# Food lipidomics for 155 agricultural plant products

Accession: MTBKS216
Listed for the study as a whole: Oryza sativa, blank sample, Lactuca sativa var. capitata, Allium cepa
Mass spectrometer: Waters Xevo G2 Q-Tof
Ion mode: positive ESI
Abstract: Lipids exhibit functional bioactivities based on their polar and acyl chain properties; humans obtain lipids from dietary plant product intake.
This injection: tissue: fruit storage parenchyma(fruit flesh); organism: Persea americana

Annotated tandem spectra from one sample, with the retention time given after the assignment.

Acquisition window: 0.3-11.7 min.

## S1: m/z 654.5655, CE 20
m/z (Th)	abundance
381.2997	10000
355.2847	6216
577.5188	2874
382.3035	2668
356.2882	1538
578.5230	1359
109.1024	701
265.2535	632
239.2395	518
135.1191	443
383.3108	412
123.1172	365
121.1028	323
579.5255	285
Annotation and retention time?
Likely formula C39H72O6 ([M+NH4]+, ion C39H76NO6+). Likely class: Glycerolipids. Confidence 1.00. RT 5.96 min.
Assigned peaks: 577.5188: C37H69O4+ (loss of C2H7NO2) | 381.2997: C23H41O4+ | 355.2847: C21H39O4+ | 265.2535: C18H33O+

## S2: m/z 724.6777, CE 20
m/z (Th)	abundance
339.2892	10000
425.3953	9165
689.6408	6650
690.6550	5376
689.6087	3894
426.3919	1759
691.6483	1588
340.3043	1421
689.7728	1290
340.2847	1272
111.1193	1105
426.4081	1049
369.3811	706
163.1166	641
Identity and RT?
Level 3: DG 18:1_24:0 | C45H86O5 | [M+NH4]+. Chain lengths come from the fragments; sn-positions and double-bond positions are open. RT 7.49 min.
Assigned peaks: 689.6408: C45H85O4+ (loss of H2O + NH3) | 426.3919: C26H52NO3+ | 340.2847: C20H38NO3+ | 339.2892: C21H39O3+

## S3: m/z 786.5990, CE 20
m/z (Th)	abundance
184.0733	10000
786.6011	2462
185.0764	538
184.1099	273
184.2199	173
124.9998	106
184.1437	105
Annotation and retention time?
[M+H]+ of PC 36:2, C44H84NO8P (rule-based lipid annotation). RT 4.50 min.
Assigned peaks: 786.6011: precursor | 184.0733: C5H15NO4P+

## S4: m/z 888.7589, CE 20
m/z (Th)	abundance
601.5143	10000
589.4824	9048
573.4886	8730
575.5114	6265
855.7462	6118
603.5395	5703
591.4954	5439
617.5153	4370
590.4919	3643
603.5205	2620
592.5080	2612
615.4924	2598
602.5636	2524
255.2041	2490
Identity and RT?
The ion is C53H103NNaO7+. Another ion of the same compound would help confirm this. Confidence 0.95. RT 7.19 min.
Assigned peaks: 617.5153: C37H70NaO5+ | 615.4924: C37H68NaO5+ | 603.5205: C35H71O7+ | 601.5143: C37H70NaO4+ | 592.5080: C37H68O5+• | 589.4824: C35H66NaO5+ | 573.4886: C35H66NaO4+

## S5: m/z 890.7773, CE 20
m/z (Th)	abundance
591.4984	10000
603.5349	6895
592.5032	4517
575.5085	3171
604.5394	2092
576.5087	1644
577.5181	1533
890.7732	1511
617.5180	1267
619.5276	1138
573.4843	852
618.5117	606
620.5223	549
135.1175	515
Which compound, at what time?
The ion is C55H104NO7+. Likely class: Glycerolipids. Confidence 0.99. RT 7.53 min.
Assigned peaks: 890.7732: precursor | 620.5223: C38H70NO5+ | 619.5276: C39H71O5+ | 618.5117: C38H68NO5+ | 617.5180: C39H69O5+ | 603.5349: C39H71O4+ | 591.4984: C37H67O5+ | 577.5181: C37H69O4+ | 576.5087: C37H68O4+• | 573.4843: C37H65O4+

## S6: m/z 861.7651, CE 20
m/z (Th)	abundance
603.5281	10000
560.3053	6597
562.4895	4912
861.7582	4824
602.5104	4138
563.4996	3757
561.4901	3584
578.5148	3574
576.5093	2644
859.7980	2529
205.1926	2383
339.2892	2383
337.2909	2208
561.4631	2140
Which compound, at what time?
The ion is C53H101N2O6+. Another ion of the same compound would help confirm this. Confidence 0.97. RT 8.21 min.
Assigned peaks: 861.7582: precursor | 603.5281: C34H71N2O6+ | 602.5104: C38H68NO4+ | 578.5148: C36H68NO4+ | 561.4901: C36H65O4+ | 561.4631: C34H61N2O4+ | 339.2892: C21H39O3+ | 337.2909: C25H37+

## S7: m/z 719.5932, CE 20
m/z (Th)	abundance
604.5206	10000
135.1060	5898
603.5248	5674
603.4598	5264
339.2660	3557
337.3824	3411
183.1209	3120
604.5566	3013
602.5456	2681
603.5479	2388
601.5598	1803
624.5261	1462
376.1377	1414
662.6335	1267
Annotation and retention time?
The ion is C43H79N2O6+. Another ion of the same compound would help confirm this. Confidence 0.96. RT 5.75 min.
Assigned peaks: 624.5261: C40H68N2O3+• | 604.5566: C38H72N2O3+• | 603.5479: C38H71N2O3+ (loss of C5H8O3) | 603.5248: C41H67N2O+ (loss of C2H12O5) | 603.4598: C37H63O6+ (loss of C6H16N2) | 337.3824: C24H49+

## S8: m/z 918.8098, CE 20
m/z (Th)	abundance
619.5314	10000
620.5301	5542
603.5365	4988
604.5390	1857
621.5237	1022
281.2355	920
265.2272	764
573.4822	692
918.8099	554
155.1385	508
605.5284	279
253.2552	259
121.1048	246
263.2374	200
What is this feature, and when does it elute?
Tentative composition C57H108NO7+. RT 7.79 min.
Assigned peaks: 918.8099: precursor | 619.5314: C39H71O5+ | 603.5365: C39H71O4+

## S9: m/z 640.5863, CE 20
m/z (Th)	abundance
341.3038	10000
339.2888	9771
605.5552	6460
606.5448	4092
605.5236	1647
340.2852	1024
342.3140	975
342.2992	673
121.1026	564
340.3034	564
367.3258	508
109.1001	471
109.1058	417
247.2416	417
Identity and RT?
The ion is C39H78NO5+. Likely class: Glycerolipids. Confidence 1.00. RT 6.01 min.
Assigned peaks: 606.5448: C38H72NO4+ (loss of CH6O) | 342.3140: C24H40N+ | 342.2992: C20H40NO3+ | 341.3038: C21H41O3+ | 340.2852: C20H38NO3+ | 339.2888: C21H39O3+ | 247.2416: C18H31+ | 109.1001: C8H13+

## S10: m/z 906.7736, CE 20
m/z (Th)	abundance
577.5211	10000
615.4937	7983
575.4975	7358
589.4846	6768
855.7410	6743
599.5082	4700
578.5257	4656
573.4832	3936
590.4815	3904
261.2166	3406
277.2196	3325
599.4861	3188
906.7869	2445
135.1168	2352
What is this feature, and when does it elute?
The ion is C55H104NO8+. Confidence 0.93. RT 6.99 min.
Assigned peaks: 599.4861: C35H67O7+ | 590.4815: C36H64NO5+ | 589.4846: C37H65O5+ | 577.5211: C37H69O4+

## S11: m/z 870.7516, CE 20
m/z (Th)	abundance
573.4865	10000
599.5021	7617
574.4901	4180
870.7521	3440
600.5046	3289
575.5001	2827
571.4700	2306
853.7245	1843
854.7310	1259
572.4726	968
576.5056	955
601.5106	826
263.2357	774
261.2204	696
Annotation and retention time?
Level 3: TG 52:5 | C55H96O6 | [M+NH4]+. Only the total of carbons and double bonds is known. RT 8.04 min.
Assigned peaks: 870.7521: precursor | 854.7310: C55H98O6+• | 853.7245: C55H97O6+ (loss of NH3) | 599.5021: C39H67O4+ | 575.5001: C37H67O4+ | 573.4865: C37H65O4+ | 571.4700: C37H63O4+ | 263.2357: C18H31O+ | 261.2204: C18H29O+

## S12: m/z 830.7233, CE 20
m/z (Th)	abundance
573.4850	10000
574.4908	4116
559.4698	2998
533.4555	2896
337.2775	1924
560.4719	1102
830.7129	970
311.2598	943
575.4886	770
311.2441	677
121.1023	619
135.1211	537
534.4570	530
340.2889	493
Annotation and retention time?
Level 3: TG 49:4 | C52H92O6 | [M+NH4]+. RT 7.83 min.
Assigned peaks: 573.4850: C37H65O4+ | 559.4698: C36H63O4+ | 533.4555: C34H61O4+ | 337.2775: C24H35N+• | 311.2598: C19H35O3+

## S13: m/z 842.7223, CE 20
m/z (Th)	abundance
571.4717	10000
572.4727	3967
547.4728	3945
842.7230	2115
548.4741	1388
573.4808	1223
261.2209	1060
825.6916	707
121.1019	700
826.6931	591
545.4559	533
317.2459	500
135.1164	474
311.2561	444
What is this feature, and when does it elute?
Level 3: TG 50:5 | C53H92O6 | [M+NH4]+. RT 7.66 min.
Assigned peaks: 842.7230: precursor | 826.6931: C52H92NO6+ (loss of CH4) | 825.6916: C53H93O6+ (loss of NH3) | 571.4717: C37H63O4+ | 547.4728: C35H63O4+ | 545.4559: C35H61O4+ | 317.2459: C21H33O2+ | 311.2561: C19H35O3+ | 261.2209: C18H29O+

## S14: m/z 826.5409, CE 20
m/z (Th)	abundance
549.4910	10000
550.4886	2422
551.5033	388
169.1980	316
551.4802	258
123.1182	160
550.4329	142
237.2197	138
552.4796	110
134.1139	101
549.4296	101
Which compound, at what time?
The ion is C41H81NO13P+. Likely class: Glycerophospholipids. Confidence 0.95. RT 3.74 min.

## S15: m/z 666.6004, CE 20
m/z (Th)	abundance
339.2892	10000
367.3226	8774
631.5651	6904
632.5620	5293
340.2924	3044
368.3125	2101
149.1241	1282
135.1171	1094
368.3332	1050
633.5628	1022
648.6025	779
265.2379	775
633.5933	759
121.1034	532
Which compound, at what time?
The ion is C41H80NO5+. Likely class: Glycerolipids. Confidence 0.99. RT 6.07 min.
Assigned peaks: 632.5620: C40H74NO4+ (loss of CH6O) | 631.5651: C41H75O4+ (loss of H2O + NH3) | 367.3226: C23H43O3+ | 339.2892: C21H39O3+

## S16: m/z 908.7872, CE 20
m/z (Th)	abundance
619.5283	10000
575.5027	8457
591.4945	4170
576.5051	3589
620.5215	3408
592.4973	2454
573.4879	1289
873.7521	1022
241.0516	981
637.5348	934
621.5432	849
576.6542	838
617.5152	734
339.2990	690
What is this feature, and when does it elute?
The ion is C55H106NO8+. Likely class: Glycerolipids. Confidence 0.92. RT 6.41 min.
Assigned peaks: 873.7521: C55H101O7+ (loss of H2O + NH3) | 621.5432: C39H73O5+ | 619.5283: C39H71O5+ | 592.4973: C36H66NO5+ | 591.4945: C37H67O5+ | 575.5027: C37H67O4+

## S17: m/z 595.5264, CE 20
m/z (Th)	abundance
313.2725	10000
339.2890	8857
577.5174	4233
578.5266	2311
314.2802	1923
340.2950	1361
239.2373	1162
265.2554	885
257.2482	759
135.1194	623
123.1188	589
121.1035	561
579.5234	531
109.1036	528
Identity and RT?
Tentative composition C37H71O5+. RT 5.50 min.
Assigned peaks: 577.5174: C37H69O4+ (loss of H2O) | 339.2890: C21H39O3+ | 313.2725: C19H37O3+ | 257.2482: C16H33O2+ | 239.2373: C16H31O+

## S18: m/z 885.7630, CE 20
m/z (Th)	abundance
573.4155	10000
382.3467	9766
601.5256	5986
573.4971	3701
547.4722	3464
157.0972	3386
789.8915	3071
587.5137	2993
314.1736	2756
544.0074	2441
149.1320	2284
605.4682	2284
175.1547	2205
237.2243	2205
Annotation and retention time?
The ion is C55H101N2O6+. Another ion of the same compound would help confirm this. Confidence 0.97. RT 7.92 min.
Assigned peaks: 605.4682: C36H63NO6+• | 587.5137: C37H67N2O3+ | 573.4971: C36H65N2O3+ | 573.4155: C35H57O6+ | 547.4722: C35H63O4+ | 382.3467: C27H44N+ | 314.1736: C19H24NO3+ | 157.0972: C7H13N2O2+ | 149.1320: C11H17+

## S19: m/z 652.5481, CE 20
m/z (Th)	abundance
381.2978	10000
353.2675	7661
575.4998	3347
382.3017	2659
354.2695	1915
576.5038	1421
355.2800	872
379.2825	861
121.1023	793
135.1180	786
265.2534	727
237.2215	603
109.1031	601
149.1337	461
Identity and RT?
Likely formula C39H70O6 ([M+NH4]+, ion C39H74NO6+). Likely class: Glycerolipids. Confidence 0.99. RT 5.54 min.
Assigned peaks: 575.4998: C37H67O4+ (loss of C2H7NO2) | 381.2978: C23H41O4+ | 379.2825: C23H39O4+ | 353.2675: C21H37O4+ | 265.2534: C18H33O+ | 237.2215: C16H29O+

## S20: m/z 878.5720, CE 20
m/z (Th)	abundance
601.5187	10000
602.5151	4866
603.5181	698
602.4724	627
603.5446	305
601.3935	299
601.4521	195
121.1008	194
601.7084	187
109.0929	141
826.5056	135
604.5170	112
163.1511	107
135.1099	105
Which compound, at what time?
The ion is C45H85NO13P+. Likely class: Glycerophospholipids. Confidence 1.00. RT 3.90 min.
Assigned peaks: 602.5151: C38H68NO4+ | 601.5187: C39H69O4+

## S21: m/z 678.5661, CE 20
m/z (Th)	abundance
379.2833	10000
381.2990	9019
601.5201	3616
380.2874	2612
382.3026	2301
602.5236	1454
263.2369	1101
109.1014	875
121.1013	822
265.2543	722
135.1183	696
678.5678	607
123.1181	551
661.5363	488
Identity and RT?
Tentative composition C41H76NO6+. RT 5.68 min.
Assigned peaks: 678.5678: precursor | 661.5363: C41H73O6+ (loss of NH3) | 601.5201: C39H69O4+ (loss of C2H7NO2) | 381.2990: C23H41O4+ | 379.2833: C23H39O4+ | 265.2543: C18H33O+ | 263.2369: C18H31O+ | 109.1014: C8H13+

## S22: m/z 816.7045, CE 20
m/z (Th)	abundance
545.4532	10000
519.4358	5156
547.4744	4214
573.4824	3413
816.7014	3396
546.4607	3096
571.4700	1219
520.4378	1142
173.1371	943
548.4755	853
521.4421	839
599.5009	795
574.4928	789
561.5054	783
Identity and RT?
Level 3: TG 48:4 | C51H90O6 | [M+NH4]+. RT 7.58 min.
Assigned peaks: 816.7014: precursor | 599.5009: C39H67O4+ | 571.4700: C37H63O4+ | 561.5054: C33H69O6+ | 547.4744: C35H63O4+ | 546.4607: C35H62O4+• | 545.4532: C35H61O4+

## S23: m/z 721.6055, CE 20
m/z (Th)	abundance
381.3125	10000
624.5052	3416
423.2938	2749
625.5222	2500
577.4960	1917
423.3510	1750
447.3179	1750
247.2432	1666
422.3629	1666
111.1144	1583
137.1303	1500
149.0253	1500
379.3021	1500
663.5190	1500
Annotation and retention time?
The ion is C43H81N2O6+. Another ion of the same compound would help confirm this. Confidence 0.97. RT 6.09 min.
Assigned peaks: 625.5222: C41H69O4+ (loss of C2H12N2O2) | 624.5052: C36H68N2O6+• | 422.3629: C26H48NO3+ | 381.3125: C22H41N2O3+ | 379.3021: C27H39O+ | 247.2432: C18H31+

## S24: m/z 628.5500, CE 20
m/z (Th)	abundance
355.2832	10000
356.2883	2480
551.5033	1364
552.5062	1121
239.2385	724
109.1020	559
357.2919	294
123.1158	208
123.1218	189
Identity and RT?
Likely formula C37H70O6 ([M+NH4]+, ion C37H74NO6+). Likely class: Glycerolipids. Confidence 0.99. RT 5.86 min.
Assigned peaks: 551.5033: C35H67O4+ (loss of C2H7NO2) | 355.2832: C21H39O4+ | 239.2385: C16H31O+ | 109.1020: C8H13+

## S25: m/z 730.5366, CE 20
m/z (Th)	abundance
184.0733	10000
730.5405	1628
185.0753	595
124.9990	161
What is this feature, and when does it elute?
Likely formula C40H76NO8P ([M+H]+, ion C40H77NO8P+). Likely class: Glycerophospholipids. Confidence 0.94. RT 3.80 min.
Assigned peaks: 730.5405: precursor | 184.0733: C5H15NO4P+

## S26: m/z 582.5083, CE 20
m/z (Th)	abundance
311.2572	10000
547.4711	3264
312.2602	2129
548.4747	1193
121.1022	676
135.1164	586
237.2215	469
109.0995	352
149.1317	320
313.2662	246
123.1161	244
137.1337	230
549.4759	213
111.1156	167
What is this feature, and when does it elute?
[M+NH4]+ of DG 16:1_16:1, C35H64O5 (rule-based lipid annotation). RT 4.67 min.
Assigned peaks: 547.4711: C35H63O4+ (loss of H2O + NH3) | 311.2572: C19H35O3+ | 237.2215: C16H29O+

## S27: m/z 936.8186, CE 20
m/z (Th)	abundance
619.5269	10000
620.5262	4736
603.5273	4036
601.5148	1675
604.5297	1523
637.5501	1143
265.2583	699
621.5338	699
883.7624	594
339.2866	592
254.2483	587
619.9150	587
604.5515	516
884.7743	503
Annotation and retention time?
Formula only (level 4): ion C57H110NO8+; adduct uncertain. RT 6.84 min.
Assigned peaks: 884.7743: C56H102NO6+ (loss of CH8O2) | 620.5262: C38H70NO5+ | 619.5269: C39H71O5+ | 604.5515: C35H74NO6+ | 254.2483: C16H32NO+
